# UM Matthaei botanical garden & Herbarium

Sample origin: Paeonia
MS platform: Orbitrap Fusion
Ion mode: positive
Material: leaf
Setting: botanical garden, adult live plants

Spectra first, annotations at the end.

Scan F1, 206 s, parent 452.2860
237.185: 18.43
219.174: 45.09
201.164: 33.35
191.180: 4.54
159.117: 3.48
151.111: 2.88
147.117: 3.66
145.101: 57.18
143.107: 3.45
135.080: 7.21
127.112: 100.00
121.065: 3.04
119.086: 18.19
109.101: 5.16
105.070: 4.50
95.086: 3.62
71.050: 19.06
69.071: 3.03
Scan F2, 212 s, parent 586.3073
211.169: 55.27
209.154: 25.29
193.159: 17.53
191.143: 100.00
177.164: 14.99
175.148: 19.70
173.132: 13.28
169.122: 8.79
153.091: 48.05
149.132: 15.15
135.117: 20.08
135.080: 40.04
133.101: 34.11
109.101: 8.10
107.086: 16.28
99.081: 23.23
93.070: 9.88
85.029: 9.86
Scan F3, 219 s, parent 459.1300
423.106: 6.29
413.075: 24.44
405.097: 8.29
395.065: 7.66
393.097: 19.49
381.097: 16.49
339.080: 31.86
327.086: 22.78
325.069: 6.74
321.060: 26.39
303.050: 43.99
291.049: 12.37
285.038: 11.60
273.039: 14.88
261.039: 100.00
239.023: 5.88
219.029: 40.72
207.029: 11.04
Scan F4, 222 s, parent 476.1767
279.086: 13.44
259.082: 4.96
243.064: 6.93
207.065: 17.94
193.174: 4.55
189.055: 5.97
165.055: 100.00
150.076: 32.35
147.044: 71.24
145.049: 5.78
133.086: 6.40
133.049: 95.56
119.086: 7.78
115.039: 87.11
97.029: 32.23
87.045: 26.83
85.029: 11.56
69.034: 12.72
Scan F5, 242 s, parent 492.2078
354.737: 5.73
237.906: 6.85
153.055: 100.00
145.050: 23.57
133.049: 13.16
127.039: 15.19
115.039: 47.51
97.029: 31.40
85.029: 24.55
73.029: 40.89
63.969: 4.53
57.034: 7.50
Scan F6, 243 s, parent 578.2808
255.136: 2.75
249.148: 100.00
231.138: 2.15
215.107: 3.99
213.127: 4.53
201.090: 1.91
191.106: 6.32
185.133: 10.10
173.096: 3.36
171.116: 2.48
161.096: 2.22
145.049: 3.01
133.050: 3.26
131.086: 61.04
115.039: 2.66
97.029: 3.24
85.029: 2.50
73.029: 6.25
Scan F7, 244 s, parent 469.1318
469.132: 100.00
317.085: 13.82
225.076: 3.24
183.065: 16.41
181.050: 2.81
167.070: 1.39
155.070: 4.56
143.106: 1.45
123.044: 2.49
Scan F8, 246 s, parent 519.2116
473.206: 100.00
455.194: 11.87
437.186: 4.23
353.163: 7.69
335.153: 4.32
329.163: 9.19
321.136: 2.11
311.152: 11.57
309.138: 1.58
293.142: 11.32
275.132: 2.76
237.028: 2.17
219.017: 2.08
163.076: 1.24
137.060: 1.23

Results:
F1 (452.2860): Ion C21H42NO9+, likely [M+NH4]+ of C21H38O9; structure open.
F2 (586.3073): Ion C25H48NO14+, likely [M+NH4]+ of C25H44O14; structure open.
F3 (459.1300): The ion is C23H23O10+.
F4 (476.1767): Fragment formulas: 165.055 C9H9O3+, 150.076 C5H12NO4+, 147.044 C9H7O2+, 133.049 C5H9O4+, 115.039 C5H7O3+, 97.029 C5H5O2+. The ion is C20H30NO12+. (p = 1.00)
F5 (492.2078): Ion C21H34NO12+, likely [M+NH4]+ of C21H30O12; structure open.
F6 (578.2808): Ion C26H44NO13+, likely [M+NH4]+ of C26H40O13; structure open.
Ranked candidates for C26H40O13 [M+NH4]+: CC1=CCC(O)C(C)=CC2OC(=O)C(C)C2C(OC2OC(COC3OCC(O)(CO)C3O)C(O)C(O)C2O)C1 (12%) | other (88%)
F7 (469.1318): Assigned ions: 317.085 C11H18NaO9+, 225.076 C11H13O5+, 183.065 C9H11O4+, 181.050 C9H9O4+, 155.070 C8H11O3+, 123.044 C7H7O2+. Ion C19H26NaO12+, likely [M+Na]+ of C19H26O12; structure open. (p = 0.98)
F8 (519.2116): Unassigned.
